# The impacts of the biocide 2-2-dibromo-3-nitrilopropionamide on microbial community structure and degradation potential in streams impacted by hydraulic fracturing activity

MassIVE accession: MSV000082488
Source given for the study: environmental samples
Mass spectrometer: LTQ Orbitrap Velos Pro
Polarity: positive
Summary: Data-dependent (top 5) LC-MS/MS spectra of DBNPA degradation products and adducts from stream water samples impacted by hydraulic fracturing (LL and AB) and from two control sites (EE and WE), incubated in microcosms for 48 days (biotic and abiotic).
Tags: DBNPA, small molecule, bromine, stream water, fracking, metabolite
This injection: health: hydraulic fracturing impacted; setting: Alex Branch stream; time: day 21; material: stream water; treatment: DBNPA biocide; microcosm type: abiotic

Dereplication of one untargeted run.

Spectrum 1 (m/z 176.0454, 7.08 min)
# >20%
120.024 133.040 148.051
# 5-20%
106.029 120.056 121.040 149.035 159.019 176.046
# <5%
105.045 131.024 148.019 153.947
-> Likely formula C8H5N3O2 ([M+H]+, ion C8H6N3O2+). (p = 0.93).
Possible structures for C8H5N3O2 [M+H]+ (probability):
  Nocarsin A, O=c1[nH]c(=O)n2ccc3ccn1c32, p=0.11
  something else, p=0.89
Peaks:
  m/z 106.029 C6H4NO+ (C2H2N2O lost)
  m/z 120.056 C6H6N3+ (C2O2 lost)
  m/z 121.040 C6H5N2O+ (C2HNO lost)
  m/z 133.040 C7H5N2O+ (HNCO lost)
  m/z 148.051 C7H6N3O+ (CO lost)
  m/z 149.035 C7H5N2O2+ (HCN lost)

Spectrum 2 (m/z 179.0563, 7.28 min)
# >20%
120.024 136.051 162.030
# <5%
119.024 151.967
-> Likely formula C7H6N4O2 ([M+H]+, ion C7H7N4O2+). (p = 0.96).
Peaks:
  m/z 136.051 C6H6N3O+ (HNCO lost)
  m/z 162.030 C7H4N3O2+ (NH3 lost)

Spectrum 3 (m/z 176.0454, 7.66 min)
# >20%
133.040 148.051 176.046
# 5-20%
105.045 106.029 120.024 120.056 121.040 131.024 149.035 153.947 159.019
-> The ion is C8H6N3O2+. (p = 1.00).
Peaks:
  m/z 105.045 C6H5N2+ (C2HNO2 lost)
  m/z 106.029 C6H4NO+ (C2H2N2O lost)
  m/z 120.056 C6H6N3+ (C2O2 lost)
  m/z 121.040 C6H5N2O+ (C2HNO lost)
  m/z 133.040 C7H5N2O+ (HNCO lost)
  m/z 148.051 C7H6N3O+ (CO lost)
  m/z 149.035 C7H5N2O2+ (HCN lost)
  m/z 176.046 precursor

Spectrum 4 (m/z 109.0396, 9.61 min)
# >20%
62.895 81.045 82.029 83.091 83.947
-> Likely formula C5H4N2O ([M+H]+, ion C5H5N2O+). (p = 0.93).
Peaks:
  m/z 81.045 C4H5N2+ (CO lost)
  m/z 82.029 C4H4NO+ (HCN lost)

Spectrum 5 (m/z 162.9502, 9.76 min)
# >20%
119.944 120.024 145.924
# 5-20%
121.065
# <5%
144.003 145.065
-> Likely formula C3H3BrN2O ([M+H]+, ion C3H4BrN2O+). (p = 0.96).
Possible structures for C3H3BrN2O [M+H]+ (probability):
  4-bromo-1,2-oxazol-5-amine, Nc1oncc1Br, p=0.04
  2-bromo-2-cyanoacetamide, N#CC(Br)C(N)=O, p=0.04
  3-bromo-1,2-oxazol-5-amine, Nc1cc(Br)no1, p=0.04
  something else, p=0.88
Peaks:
  m/z 119.944 C2H3BrN+ (HNCO lost)
  m/z 145.924 C3HBrNO+ (NH3 lost)
